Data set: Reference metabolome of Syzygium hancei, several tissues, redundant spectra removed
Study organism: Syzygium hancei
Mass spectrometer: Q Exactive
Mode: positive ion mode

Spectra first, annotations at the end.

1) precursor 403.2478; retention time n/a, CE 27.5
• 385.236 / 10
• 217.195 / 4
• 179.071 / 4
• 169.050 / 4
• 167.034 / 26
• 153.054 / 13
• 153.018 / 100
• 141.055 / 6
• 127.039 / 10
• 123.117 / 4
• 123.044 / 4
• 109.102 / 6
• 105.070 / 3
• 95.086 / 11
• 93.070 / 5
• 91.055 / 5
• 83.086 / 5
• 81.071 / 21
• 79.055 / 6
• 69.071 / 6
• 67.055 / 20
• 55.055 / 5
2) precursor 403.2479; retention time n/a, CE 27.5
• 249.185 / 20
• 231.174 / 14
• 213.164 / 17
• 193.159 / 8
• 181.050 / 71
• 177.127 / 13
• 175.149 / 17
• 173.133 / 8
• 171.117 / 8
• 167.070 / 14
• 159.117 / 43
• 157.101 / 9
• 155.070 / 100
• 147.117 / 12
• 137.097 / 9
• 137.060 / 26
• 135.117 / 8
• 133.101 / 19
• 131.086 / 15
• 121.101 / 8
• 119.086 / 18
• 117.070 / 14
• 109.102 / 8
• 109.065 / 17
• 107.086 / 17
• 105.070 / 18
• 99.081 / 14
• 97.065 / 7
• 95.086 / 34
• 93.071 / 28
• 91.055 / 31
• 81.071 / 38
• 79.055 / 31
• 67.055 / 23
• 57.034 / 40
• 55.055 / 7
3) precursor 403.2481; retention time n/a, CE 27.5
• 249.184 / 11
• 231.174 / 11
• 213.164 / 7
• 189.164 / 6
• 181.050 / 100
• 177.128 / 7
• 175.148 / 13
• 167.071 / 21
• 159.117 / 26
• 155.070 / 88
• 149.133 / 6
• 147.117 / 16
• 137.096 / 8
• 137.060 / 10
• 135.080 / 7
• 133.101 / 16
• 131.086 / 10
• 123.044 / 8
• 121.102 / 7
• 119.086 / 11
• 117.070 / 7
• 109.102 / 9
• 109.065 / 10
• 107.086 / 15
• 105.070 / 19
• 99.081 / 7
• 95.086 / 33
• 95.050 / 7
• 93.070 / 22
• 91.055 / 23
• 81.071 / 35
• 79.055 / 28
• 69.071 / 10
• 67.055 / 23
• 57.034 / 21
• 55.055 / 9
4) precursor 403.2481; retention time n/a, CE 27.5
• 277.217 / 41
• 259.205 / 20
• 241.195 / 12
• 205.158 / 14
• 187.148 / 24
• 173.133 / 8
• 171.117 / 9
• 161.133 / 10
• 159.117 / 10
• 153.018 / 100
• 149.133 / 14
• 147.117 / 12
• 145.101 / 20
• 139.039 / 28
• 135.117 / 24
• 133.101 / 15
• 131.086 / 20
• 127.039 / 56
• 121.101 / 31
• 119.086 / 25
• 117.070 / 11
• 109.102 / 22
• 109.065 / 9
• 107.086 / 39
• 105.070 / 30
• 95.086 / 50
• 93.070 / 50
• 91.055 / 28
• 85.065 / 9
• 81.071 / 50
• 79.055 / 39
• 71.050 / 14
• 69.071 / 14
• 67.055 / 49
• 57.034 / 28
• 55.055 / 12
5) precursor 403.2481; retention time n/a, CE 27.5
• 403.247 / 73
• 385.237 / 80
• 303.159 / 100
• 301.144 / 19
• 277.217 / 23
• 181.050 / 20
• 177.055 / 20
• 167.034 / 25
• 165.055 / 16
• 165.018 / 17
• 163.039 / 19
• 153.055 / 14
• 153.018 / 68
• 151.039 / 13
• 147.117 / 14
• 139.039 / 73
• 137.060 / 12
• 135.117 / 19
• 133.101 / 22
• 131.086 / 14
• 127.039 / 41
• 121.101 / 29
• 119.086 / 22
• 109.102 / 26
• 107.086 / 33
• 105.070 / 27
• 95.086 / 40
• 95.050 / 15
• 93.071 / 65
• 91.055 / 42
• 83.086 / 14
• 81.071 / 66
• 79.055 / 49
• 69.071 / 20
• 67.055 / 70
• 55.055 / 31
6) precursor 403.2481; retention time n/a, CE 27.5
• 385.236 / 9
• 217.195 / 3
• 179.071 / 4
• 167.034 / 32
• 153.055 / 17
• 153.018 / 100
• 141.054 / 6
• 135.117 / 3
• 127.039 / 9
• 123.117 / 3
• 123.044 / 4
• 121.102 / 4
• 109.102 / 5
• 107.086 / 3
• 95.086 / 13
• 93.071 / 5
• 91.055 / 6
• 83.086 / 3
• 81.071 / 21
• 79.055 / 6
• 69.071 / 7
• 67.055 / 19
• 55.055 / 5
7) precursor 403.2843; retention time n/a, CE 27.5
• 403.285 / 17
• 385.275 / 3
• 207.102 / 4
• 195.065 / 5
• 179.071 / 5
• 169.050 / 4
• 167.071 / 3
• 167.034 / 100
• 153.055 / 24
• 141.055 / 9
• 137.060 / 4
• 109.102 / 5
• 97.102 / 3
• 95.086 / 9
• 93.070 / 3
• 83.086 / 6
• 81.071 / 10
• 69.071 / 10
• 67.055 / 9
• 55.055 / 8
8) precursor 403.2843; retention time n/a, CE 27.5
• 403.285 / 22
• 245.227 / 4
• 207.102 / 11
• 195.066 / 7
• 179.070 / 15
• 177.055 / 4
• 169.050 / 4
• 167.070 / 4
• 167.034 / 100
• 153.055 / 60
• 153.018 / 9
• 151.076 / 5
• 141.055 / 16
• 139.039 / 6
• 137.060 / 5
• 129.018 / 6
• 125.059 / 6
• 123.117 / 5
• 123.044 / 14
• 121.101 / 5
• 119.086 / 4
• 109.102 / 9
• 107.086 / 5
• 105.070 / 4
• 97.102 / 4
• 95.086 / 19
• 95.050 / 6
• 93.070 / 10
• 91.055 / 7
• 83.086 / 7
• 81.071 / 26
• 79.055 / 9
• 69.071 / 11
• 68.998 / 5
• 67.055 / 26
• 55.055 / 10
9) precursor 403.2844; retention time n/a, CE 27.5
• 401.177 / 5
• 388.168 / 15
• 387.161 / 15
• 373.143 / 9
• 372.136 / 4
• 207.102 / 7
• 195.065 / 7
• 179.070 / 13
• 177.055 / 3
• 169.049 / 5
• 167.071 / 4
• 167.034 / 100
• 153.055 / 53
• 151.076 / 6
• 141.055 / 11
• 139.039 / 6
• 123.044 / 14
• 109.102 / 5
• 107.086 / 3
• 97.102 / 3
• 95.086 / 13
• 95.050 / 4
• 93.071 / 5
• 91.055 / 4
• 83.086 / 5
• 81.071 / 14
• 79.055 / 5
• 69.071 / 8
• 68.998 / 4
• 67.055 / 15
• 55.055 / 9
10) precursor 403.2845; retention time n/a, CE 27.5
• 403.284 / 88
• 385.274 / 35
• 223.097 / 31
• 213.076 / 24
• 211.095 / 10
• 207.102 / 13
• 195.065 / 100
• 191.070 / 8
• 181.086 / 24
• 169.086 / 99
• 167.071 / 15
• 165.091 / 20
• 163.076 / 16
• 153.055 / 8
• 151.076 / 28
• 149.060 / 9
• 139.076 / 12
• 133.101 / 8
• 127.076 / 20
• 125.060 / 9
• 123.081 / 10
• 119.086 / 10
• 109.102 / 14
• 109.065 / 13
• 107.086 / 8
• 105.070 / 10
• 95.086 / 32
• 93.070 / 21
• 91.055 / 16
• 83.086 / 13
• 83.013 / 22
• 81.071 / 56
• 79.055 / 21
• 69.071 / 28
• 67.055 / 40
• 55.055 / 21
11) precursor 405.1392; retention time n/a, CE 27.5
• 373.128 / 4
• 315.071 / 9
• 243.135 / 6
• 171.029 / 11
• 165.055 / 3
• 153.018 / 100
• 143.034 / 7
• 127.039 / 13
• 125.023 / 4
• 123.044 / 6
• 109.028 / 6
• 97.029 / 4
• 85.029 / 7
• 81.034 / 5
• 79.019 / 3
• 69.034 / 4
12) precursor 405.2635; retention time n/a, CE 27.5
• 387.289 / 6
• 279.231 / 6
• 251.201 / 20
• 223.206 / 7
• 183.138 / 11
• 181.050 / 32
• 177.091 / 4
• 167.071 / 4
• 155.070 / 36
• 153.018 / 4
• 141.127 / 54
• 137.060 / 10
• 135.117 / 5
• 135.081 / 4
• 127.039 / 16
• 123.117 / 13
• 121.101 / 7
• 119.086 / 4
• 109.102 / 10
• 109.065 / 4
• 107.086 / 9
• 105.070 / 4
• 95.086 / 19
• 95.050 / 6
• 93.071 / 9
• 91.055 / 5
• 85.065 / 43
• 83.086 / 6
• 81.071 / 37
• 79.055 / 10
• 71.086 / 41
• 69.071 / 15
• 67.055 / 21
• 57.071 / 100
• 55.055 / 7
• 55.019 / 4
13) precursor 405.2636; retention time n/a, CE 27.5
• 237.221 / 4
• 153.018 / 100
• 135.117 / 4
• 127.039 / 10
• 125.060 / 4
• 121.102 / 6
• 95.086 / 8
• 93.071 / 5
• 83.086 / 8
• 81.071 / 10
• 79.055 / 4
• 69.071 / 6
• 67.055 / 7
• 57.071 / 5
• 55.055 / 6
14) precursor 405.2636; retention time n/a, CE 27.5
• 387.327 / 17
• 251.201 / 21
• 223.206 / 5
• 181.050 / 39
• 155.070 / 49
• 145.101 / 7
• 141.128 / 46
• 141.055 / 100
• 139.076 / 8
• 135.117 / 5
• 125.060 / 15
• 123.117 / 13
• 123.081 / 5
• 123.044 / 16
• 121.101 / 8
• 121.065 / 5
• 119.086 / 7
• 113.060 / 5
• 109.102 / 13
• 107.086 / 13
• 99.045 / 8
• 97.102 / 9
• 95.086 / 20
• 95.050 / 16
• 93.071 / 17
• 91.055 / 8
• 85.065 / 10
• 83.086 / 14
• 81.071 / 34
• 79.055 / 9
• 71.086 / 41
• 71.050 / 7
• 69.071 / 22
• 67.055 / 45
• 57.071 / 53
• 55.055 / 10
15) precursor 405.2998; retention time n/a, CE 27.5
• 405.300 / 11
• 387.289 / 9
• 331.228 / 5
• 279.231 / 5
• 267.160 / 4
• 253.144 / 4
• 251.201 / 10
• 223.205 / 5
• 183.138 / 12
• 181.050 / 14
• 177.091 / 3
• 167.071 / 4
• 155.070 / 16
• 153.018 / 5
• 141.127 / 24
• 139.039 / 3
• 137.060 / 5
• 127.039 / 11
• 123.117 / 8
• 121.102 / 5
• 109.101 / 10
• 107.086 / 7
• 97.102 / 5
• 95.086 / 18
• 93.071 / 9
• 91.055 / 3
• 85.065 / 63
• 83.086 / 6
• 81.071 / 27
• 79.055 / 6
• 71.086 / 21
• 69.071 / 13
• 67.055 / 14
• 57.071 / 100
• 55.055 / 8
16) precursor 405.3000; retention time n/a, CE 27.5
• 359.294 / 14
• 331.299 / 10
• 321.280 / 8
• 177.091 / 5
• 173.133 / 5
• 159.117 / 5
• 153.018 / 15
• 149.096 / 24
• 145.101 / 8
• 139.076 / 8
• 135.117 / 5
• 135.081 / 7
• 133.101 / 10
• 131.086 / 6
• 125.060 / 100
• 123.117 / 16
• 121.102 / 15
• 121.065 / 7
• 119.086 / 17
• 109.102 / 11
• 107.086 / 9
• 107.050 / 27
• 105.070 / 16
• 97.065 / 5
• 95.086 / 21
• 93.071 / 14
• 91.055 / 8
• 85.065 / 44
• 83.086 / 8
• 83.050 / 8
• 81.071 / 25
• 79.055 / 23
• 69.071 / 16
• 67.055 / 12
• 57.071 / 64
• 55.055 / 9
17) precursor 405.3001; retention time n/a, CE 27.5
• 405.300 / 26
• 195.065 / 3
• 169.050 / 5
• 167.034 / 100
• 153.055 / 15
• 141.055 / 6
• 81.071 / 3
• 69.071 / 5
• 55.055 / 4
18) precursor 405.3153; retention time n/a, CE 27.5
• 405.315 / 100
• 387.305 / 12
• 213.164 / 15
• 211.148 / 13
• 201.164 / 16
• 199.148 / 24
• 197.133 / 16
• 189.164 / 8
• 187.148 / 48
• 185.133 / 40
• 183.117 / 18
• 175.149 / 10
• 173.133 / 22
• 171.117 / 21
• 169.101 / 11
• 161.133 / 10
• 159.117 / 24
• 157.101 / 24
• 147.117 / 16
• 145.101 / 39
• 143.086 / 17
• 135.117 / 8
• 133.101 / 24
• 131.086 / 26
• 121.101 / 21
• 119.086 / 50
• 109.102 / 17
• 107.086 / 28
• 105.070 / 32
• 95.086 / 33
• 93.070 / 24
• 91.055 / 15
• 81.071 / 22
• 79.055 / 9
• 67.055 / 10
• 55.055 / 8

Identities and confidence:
1 (403.2478): Composition C24H35O5+; not identified further.
Peak formulas, by exact mass: 55.055 = C4H7+; 67.055 = C5H7+; 69.071 = C5H9+; 79.055 = C6H7+; 81.071 = C6H9+; 83.086 = C6H11+; 91.055 = C7H7+; 93.070 = C7H9+; 95.086 = C7H11+; 109.102 = C8H13+; 127.039 = C6H7O3+; 141.055 = C7H9O3+; 153.018 = C7H5O4+; 153.054 = C8H9O3+; 167.034 = C8H7O4+
2 (403.2479): Composition C24H35O5+; not identified further.
Peak formulas, by exact mass: 55.055 = C4H7+; 57.034 = C3H5O+; 67.055 = C5H7+; 79.055 = C6H7+; 81.071 = C6H9+; 91.055 = C7H7+; 93.071 = C7H9+; 95.086 = C7H11+; 97.065 = C6H9O+; 99.081 = C6H11O+; 105.070 = C8H9+; 107.086 = C8H11+; 109.065 = C7H9O+; 109.102 = C8H13+; 117.070 = C9H9+; 119.086 = C9H11+; 121.101 = C9H13+; 131.086 = C10H11+; 133.101 = C10H13+; 135.117 = C10H15+; 137.060 = C8H9O2+; 137.097 = C9H13O+; 147.117 = C11H15+; 155.070 = C8H11O3+; 157.101 = C12H13+; 159.117 = C12H15+; 167.070 = C9H11O3+; 171.117 = C13H15+; 173.133 = C13H17+; 175.149 = C13H19+; 177.127 = C12H17O+; 181.050 = C9H9O4+; 193.159 = C13H21O+; 213.164 = C16H21+; 231.174 = C16H23O+; 249.185 = C16H25O2+
3 (403.2481): Composition C24H35O5+; not identified further.
Peak formulas, by exact mass: 55.055 = C4H7+; 57.034 = C3H5O+; 67.055 = C5H7+; 69.071 = C5H9+; 79.055 = C6H7+; 81.071 = C6H9+; 91.055 = C7H7+; 93.070 = C7H9+; 95.050 = C6H7O+; 95.086 = C7H11+; 99.081 = C6H11O+; 105.070 = C8H9+; 107.086 = C8H11+; 109.065 = C7H9O+; 109.102 = C8H13+; 117.070 = C9H9+; 119.086 = C9H11+; 121.102 = C9H13+; 123.044 = C7H7O2+; 131.086 = C10H11+; 133.101 = C10H13+; 135.080 = C9H11O+; 137.060 = C8H9O2+; 137.096 = C9H13O+; 147.117 = C11H15+; 149.133 = C11H17+; 155.070 = C8H11O3+; 159.117 = C12H15+; 167.071 = C9H11O3+; 175.148 = C13H19+; 177.128 = C12H17O+; 181.050 = C9H9O4+; 189.164 = C14H21+; 213.164 = C16H21+; 231.174 = C16H23O+
4 (403.2481): C24H35O5+; most likely C24H34O5 as [M+H]+. No structure assigned.
Peak formulas, by exact mass: 55.055 = C4H7+; 57.034 = C3H5O+; 67.055 = C5H7+; 69.071 = C5H9+; 71.050 = C4H7O+; 79.055 = C6H7+; 81.071 = C6H9+; 85.065 = C5H9O+; 91.055 = C7H7+; 93.070 = C7H9+; 95.086 = C7H11+; 105.070 = C8H9+; 107.086 = C8H11+; 109.065 = C7H9O+; 109.102 = C8H13+; 117.070 = C9H9+; 119.086 = C9H11+; 121.101 = C9H13+; 127.039 = C6H7O3+; 131.086 = C10H11+; 133.101 = C10H13+; 135.117 = C10H15+; 139.039 = C7H7O3+; 145.101 = C11H13+; 147.117 = C11H15+; 149.133 = C11H17+; 153.018 = C7H5O4+; 159.117 = C12H15+; 161.133 = C12H17+; 171.117 = C13H15+; 173.133 = C13H17+; 187.148 = C14H19+; 241.195 = C18H25+; 259.205 = C18H27O+; 277.217 = C18H29O2+
5 (403.2481): Composition C24H35O5+; not identified further.
Peak formulas, by exact mass: 55.055 = C4H7+; 67.055 = C5H7+; 69.071 = C5H9+; 79.055 = C6H7+; 81.071 = C6H9+; 83.086 = C6H11+; 91.055 = C7H7+; 93.071 = C7H9+; 95.050 = C6H7O+; 95.086 = C7H11+; 105.070 = C8H9+; 107.086 = C8H11+; 109.102 = C8H13+; 119.086 = C9H11+; 121.101 = C9H13+; 127.039 = C6H7O3+; 131.086 = C10H11+; 133.101 = C10H13+; 135.117 = C10H15+; 137.060 = C8H9O2+; 139.039 = C7H7O3+; 147.117 = C11H15+; 151.039 = C8H7O3+; 153.018 = C7H5O4+; 153.055 = C8H9O3+; 163.039 = C9H7O3+; 165.018 = C8H5O4+; 165.055 = C9H9O3+; 167.034 = C8H7O4+; 177.055 = C10H9O3+; 181.050 = C9H9O4+; 277.217 = C18H29O2+; 301.144 = C18H21O4+; 303.159 = C18H23O4+; 385.237 = C24H33O4+ (H2O lost); 403.247 = C24H35O5+ (precursor)
6 (403.2481): Composition C24H35O5+; not identified further.
Peak formulas, by exact mass: 55.055 = C4H7+; 67.055 = C5H7+; 69.071 = C5H9+; 79.055 = C6H7+; 81.071 = C6H9+; 91.055 = C7H7+; 93.071 = C7H9+; 95.086 = C7H11+; 109.102 = C8H13+; 123.044 = C7H7O2+; 127.039 = C6H7O3+; 141.054 = C7H9O3+; 153.018 = C7H5O4+; 153.055 = C8H9O3+; 167.034 = C8H7O4+; 179.071 = C10H11O3+
7 (403.2843): Composition C25H39O4+; not identified further.
Peak formulas, by exact mass: 55.055 = C4H7+; 67.055 = C5H7+; 69.071 = C5H9+; 81.071 = C6H9+; 83.086 = C6H11+; 95.086 = C7H11+; 109.102 = C8H13+; 141.055 = C7H9O3+; 153.055 = C8H9O3+; 167.034 = C8H7O4+; 169.050 = C8H9O4+; 179.071 = C10H11O3+; 195.065 = C10H11O4+; 403.285 = C25H39O4+ (precursor)
8 (403.2843): Composition C25H39O4+; not identified further.
Peak formulas, by exact mass: 55.055 = C4H7+; 67.055 = C5H7+; 68.998 = C3HO2+; 69.071 = C5H9+; 79.055 = C6H7+; 81.071 = C6H9+; 83.086 = C6H11+; 91.055 = C7H7+; 93.070 = C7H9+; 95.050 = C6H7O+; 95.086 = C7H11+; 107.086 = C8H11+; 109.102 = C8H13+; 119.086 = C9H11+; 121.101 = C9H13+; 123.044 = C7H7O2+; 123.117 = C9H15+; 125.059 = C7H9O2+; 129.018 = C5H5O4+; 137.060 = C8H9O2+; 139.039 = C7H7O3+; 141.055 = C7H9O3+; 151.076 = C9H11O2+; 153.018 = C7H5O4+; 153.055 = C8H9O3+; 167.034 = C8H7O4+; 167.070 = C9H11O3+; 169.050 = C8H9O4+; 179.070 = C10H11O3+; 195.066 = C10H11O4+; 207.102 = C12H15O3+; 245.227 = C18H29+; 403.285 = C25H39O4+ (precursor)
9 (403.2844): Composition C25H39O4+; not identified further.
Peak formulas, by exact mass: 55.055 = C4H7+; 67.055 = C5H7+; 69.071 = C5H9+; 79.055 = C6H7+; 81.071 = C6H9+; 83.086 = C6H11+; 93.071 = C7H9+; 95.050 = C6H7O+; 95.086 = C7H11+; 109.102 = C8H13+; 123.044 = C7H7O2+; 139.039 = C7H7O3+; 141.055 = C7H9O3+; 151.076 = C9H11O2+; 153.055 = C8H9O3+; 167.034 = C8H7O4+; 169.049 = C8H9O4+; 179.070 = C10H11O3+; 195.065 = C10H11O4+; 207.102 = C12H15O3+
10 (403.2845): Composition C25H39O4+; not identified further.
Peak formulas, by exact mass: 55.055 = C4H7+; 67.055 = C5H7+; 69.071 = C5H9+; 79.055 = C6H7+; 81.071 = C6H9+; 83.013 = C4H3O2+; 83.086 = C6H11+; 91.055 = C7H7+; 93.070 = C7H9+; 95.086 = C7H11+; 105.070 = C8H9+; 107.086 = C8H11+; 109.065 = C7H9O+; 109.102 = C8H13+; 119.086 = C9H11+; 123.081 = C8H11O+; 125.060 = C7H9O2+; 127.076 = C7H11O2+; 133.101 = C10H13+; 139.076 = C8H11O2+; 149.060 = C9H9O2+; 151.076 = C9H11O2+; 153.055 = C8H9O3+; 163.076 = C10H11O2+; 165.091 = C10H13O2+; 167.071 = C9H11O3+; 169.086 = C9H13O3+; 181.086 = C10H13O3+; 191.070 = C11H11O3+; 195.065 = C10H11O4+; 207.102 = C12H15O3+; 223.097 = C12H15O4+; 385.274 = C25H37O3+ (H2O lost); 403.284 = C25H39O4+ (precursor)
11 (405.1392): C17H25O11+; most likely C17H24O11 as [M+H]+. No structure assigned.
Peak formulas, by exact mass: 81.034 = C5H5O+; 85.029 = C4H5O2+; 97.029 = C5H5O2+; 109.028 = C6H5O2+; 123.044 = C7H7O2+; 127.039 = C6H7O3+; 143.034 = C6H7O4+; 153.018 = C7H5O4+; 171.029 = C7H7O5+; 315.071 = C13H15O9+ (C4H10O2 lost)
Chance of each structure for C17H24O11 [M+H]+: CC(O)C(C)OC1OC(COC(=O)c2cc(O)c(O)c(O)c2)C(O)C(O)C1O (in silico) 0.11; not listed 0.89
12 (405.2635): Composition C24H37O5+; not identified further.
Peak formulas, by exact mass: 55.019 = C3H3O+; 55.055 = C4H7+; 57.071 = C4H9+; 67.055 = C5H7+; 69.071 = C5H9+; 71.086 = C5H11+; 79.055 = C6H7+; 81.071 = C6H9+; 83.086 = C6H11+; 85.065 = C5H9O+; 91.055 = C7H7+; 93.071 = C7H9+; 95.050 = C6H7O+; 95.086 = C7H11+; 105.070 = C8H9+; 107.086 = C8H11+; 109.065 = C7H9O+; 109.102 = C8H13+; 121.101 = C9H13+; 123.117 = C9H15+; 127.039 = C6H7O3+; 135.117 = C10H15+; 137.060 = C8H9O2+; 141.127 = C9H17O+; 153.018 = C7H5O4+; 155.070 = C8H11O3+; 167.071 = C9H11O3+; 181.050 = C9H9O4+; 183.138 = C11H19O2+; 223.206 = C15H27O+; 251.201 = C16H27O2+
13 (405.2636): C24H37O5+; most likely C24H36O5 as [M+H]+. No structure assigned.
Peak formulas, by exact mass: 55.055 = C4H7+; 57.071 = C4H9+; 67.055 = C5H7+; 69.071 = C5H9+; 79.055 = C6H7+; 81.071 = C6H9+; 83.086 = C6H11+; 93.071 = C7H9+; 95.086 = C7H11+; 121.102 = C9H13+; 125.060 = C7H9O2+; 127.039 = C6H7O3+; 135.117 = C10H15+; 153.018 = C7H5O4+; 237.221 = C16H29O+
Chance of each structure for C24H36O5 [M+H]+: 2,5,7-trihydroxy-2-[(E)-pentadec-10-enyl]-3H-chromen-4-one, CCCCC=CCCCCCCCCCC1(O)CC(=O)c2c(O)cc(O)cc2O1 0.19; not listed 0.81
14 (405.2636): Composition C24H37O5+; not identified further.
Peak formulas, by exact mass: 55.055 = C4H7+; 57.071 = C4H9+; 67.055 = C5H7+; 69.071 = C5H9+; 71.050 = C4H7O+; 71.086 = C5H11+; 79.055 = C6H7+; 81.071 = C6H9+; 83.086 = C6H11+; 85.065 = C5H9O+; 91.055 = C7H7+; 93.071 = C7H9+; 95.050 = C6H7O+; 95.086 = C7H11+; 97.102 = C7H13+; 99.045 = C5H7O2+; 107.086 = C8H11+; 109.102 = C8H13+; 113.060 = C6H9O2+; 119.086 = C9H11+; 121.065 = C8H9O+; 121.101 = C9H13+; 123.044 = C7H7O2+; 123.081 = C8H11O+; 123.117 = C9H15+; 125.060 = C7H9O2+; 135.117 = C10H15+; 139.076 = C8H11O2+; 141.055 = C7H9O3+; 141.128 = C9H17O+; 145.101 = C11H13+; 155.070 = C8H11O3+; 181.050 = C9H9O4+; 223.206 = C15H27O+; 251.201 = C16H27O2+
15 (405.2998): Composition C25H41O4+; not identified further.
Peak formulas, by exact mass: 55.055 = C4H7+; 57.071 = C4H9+; 67.055 = C5H7+; 69.071 = C5H9+; 71.086 = C5H11+; 79.055 = C6H7+; 81.071 = C6H9+; 83.086 = C6H11+; 85.065 = C5H9O+; 93.071 = C7H9+; 95.086 = C7H11+; 97.102 = C7H13+; 107.086 = C8H11+; 109.101 = C8H13+; 121.102 = C9H13+; 123.117 = C9H15+; 127.039 = C6H7O3+; 137.060 = C8H9O2+; 141.127 = C9H17O+; 153.018 = C7H5O4+; 155.070 = C8H11O3+; 181.050 = C9H9O4+; 183.138 = C11H19O2+; 223.205 = C15H27O+; 251.201 = C16H27O2+; 331.228 = C21H31O3+ (C4H10O lost); 387.289 = C25H39O3+ (H2O lost); 405.300 = C25H41O4+ (precursor)
16 (405.3000): Composition C25H41O4+; not identified further.
Peak formulas, by exact mass: 55.055 = C4H7+; 57.071 = C4H9+; 67.055 = C5H7+; 69.071 = C5H9+; 79.055 = C6H7+; 81.071 = C6H9+; 83.050 = C5H7O+; 83.086 = C6H11+; 85.065 = C5H9O+; 91.055 = C7H7+; 93.071 = C7H9+; 95.086 = C7H11+; 97.065 = C6H9O+; 105.070 = C8H9+; 107.050 = C7H7O+; 107.086 = C8H11+; 109.102 = C8H13+; 119.086 = C9H11+; 121.065 = C8H9O+; 121.102 = C9H13+; 123.117 = C9H15+; 125.060 = C7H9O2+; 131.086 = C10H11+; 133.101 = C10H13+; 135.081 = C9H11O+; 135.117 = C10H15+; 139.076 = C8H11O2+; 145.101 = C11H13+; 149.096 = C10H13O+; 153.018 = C7H5O4+; 159.117 = C12H15+; 173.133 = C13H17+; 177.091 = C11H13O2+; 321.280 = C21H37O2+ (C4H4O2 lost); 359.294 = C24H39O2+ (CH2O2 lost)
17 (405.3001): Composition C25H41O4+; not identified further.
Peak formulas, by exact mass: 55.055 = C4H7+; 69.071 = C5H9+; 141.055 = C7H9O3+; 153.055 = C8H9O3+; 167.034 = C8H7O4+; 169.050 = C8H9O4+; 405.300 = C25H41O4+ (precursor)
18 (405.3153): Composition C29H41O+; not identified further.
Peak formulas, by exact mass: 55.055 = C4H7+; 67.055 = C5H7+; 79.055 = C6H7+; 81.071 = C6H9+; 91.055 = C7H7+; 93.070 = C7H9+; 95.086 = C7H11+; 105.070 = C8H9+; 107.086 = C8H11+; 109.102 = C8H13+; 119.086 = C9H11+; 121.101 = C9H13+; 131.086 = C10H11+; 133.101 = C10H13+; 135.117 = C10H15+; 143.086 = C11H11+; 145.101 = C11H13+; 147.117 = C11H15+; 157.101 = C12H13+; 159.117 = C12H15+; 161.133 = C12H17+; 169.101 = C13H13+; 171.117 = C13H15+; 173.133 = C13H17+; 175.149 = C13H19+; 183.117 = C14H15+; 185.133 = C14H17+; 187.148 = C14H19+; 189.164 = C14H21+; 197.133 = C15H17+; 199.148 = C15H19+; 201.164 = C15H21+; 211.148 = C16H19+; 213.164 = C16H21+; 387.305 = C29H39+ (H2O lost); 405.315 = C29H41O+ (precursor)
